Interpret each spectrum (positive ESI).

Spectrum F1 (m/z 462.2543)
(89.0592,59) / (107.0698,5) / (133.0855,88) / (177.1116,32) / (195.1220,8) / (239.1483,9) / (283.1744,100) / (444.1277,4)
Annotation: C18H40NO12+; most likely C18H36O12 as [M+NH4]+. No structure assigned. Likely class: Organooxygen compounds. (p = 0.98). Observed at 2.4 min.
Annotated peaks: 283.1744 = C12H27O7+ | 239.1483 = C10H23O6+ | 195.1220 = C8H19O5+ | 177.1116 = C8H17O4+ | 133.0855 = C6H13O3+ | 107.0698 = C4H11O3+ | 89.0592 = C4H9O2+
Possible structures for C18H36O12 [M+NH4]+ (probability): OCCOCCOCCOCCOCCOCCOC1OC(CO)C(O)C(O)C1O (in silico): 20% | not listed: 80%

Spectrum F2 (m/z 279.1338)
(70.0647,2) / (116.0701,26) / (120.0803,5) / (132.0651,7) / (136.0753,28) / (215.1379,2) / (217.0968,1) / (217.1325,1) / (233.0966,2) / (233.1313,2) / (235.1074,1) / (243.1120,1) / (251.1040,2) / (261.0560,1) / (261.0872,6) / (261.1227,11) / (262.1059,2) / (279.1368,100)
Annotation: Level 3: C14H18N2O4 | [M+H]+ | tyrosyl-proline or isomer | NC(Cc1ccc(O)cc1)C(=O)N1CCCC1C(=O)O. Class: Organic acids and derivatives / Carboxylic acids and derivatives. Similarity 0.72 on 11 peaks. Observed at 1.9 min.
Annotated peaks: 262.1059 = C14H16NO4+ loss of NH3 | 136.0753 = C8H10NO+ | 132.0651 = C5H10NO3+ | 120.0803 = C8H10N+ | 116.0701 = C5H10NO2+ | 70.0647 = C4H8N+

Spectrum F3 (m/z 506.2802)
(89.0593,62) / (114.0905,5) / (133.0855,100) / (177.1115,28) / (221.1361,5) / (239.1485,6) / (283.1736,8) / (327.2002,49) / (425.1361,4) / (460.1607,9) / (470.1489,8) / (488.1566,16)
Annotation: C20H44NO13+; most likely C20H40O13 as [M+NH4]+. No structure assigned. Likely class: Organooxygen compounds. (p = 0.93). Observed at 2.8 min.
Annotated peaks: 327.2002 = C14H31O8+ | 283.1736 = C12H27O7+ | 239.1485 = C10H23O6+ | 177.1115 = C8H17O4+ | 133.0855 = C6H13O3+ | 89.0593 = C4H9O2+
Possible structures for C20H40O13 [M+NH4]+ (probability): OCCOCCOCCOCCOCCOCCOCCOC1OC(CO)C(O)C(O)C1O (in silico): 20% | not listed: 80%

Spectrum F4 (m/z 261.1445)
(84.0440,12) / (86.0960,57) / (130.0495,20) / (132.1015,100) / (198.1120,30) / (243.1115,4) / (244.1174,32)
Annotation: [M+H]+, C11H20N2O5, CC(C)CC(NC(=O)CCC(N)C(=O)O)C(=O)O, gamma-Glutamylleucine [level 2] A positional isomer or stereoisomer could give the same spectrum. Belongs to Carboxylic acids and derivatives. Observed at 2.3 min.
Annotated peaks: 244.1174 = C11H18NO5+ loss of NH3 | 198.1120 = C10H16NO3+ loss of CH5NO2 | 132.1015 = C6H14NO2+ | 130.0495 = C5H8NO3+ | 86.0960 = C5H12N+ | 84.0440 = C4H6NO+

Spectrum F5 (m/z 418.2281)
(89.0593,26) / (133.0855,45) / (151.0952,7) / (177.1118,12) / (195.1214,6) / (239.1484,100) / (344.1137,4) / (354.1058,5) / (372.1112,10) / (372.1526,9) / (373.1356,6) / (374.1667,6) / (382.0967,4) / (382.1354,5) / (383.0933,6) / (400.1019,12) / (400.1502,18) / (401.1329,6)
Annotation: C16H36NO11+; most likely C16H32O11 as [M+NH4]+. No structure assigned. Likely class: Organooxygen compounds. (p = 0.97). Observed at 2.1 min.
Annotated peaks: 239.1484 = C10H23O6+ | 195.1214 = C8H19O5+ | 177.1118 = C8H17O4+ | 151.0952 = C6H15O4+ | 133.0855 = C6H13O3+ | 89.0593 = C4H9O2+
Possible structures for C16H32O11 [M+NH4]+ (probability): OCCOCCOCCOCCOCCOC1OC(CO)C(O)C(O)C1O (in silico): 21% | not listed: 79%

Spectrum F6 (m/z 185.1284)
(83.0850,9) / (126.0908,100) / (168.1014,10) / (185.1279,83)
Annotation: Ion formula C9H17N2O2+; adduct and structure open. (p = 0.94). Observed at 2.8 min.
Annotated peaks: 185.1279 = precursor | 168.1014 = C9H14NO2+ loss of NH3 | 126.0908 = C7H12NO+ loss of C2H5NO | 83.0850 = C6H11+

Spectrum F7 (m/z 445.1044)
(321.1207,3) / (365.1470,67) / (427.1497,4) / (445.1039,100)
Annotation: No annotation. Observed at 2.6 min.

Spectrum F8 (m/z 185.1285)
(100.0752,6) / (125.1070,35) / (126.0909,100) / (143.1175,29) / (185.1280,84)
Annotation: Ion formula C9H17N2O2+; adduct and structure open. Likely class: Pyrrolidines. (p = 1.00). Observed at 1.9 min.
Annotated peaks: 185.1280 = precursor | 143.1175 = C7H15N2O+ loss of C2H2O | 126.0909 = C7H12NO+ loss of C2H5NO | 125.1070 = C7H13N2+ loss of C2H4O2 | 100.0752 = C5H10NO+ loss of C4H7NO

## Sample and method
Source given for the study: environmental samples
Mass spectrometer: LTQ Orbitrap Elite
Preparation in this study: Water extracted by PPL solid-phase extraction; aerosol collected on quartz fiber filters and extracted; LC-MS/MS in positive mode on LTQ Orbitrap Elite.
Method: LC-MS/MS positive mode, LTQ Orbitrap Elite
Latitude and longitude as deposited: 32.54 N, 117.13 W
Extract: PPL solid-phase extraction
Setting: surf zone
Material: seawater or river water
Site: Border Field
Title: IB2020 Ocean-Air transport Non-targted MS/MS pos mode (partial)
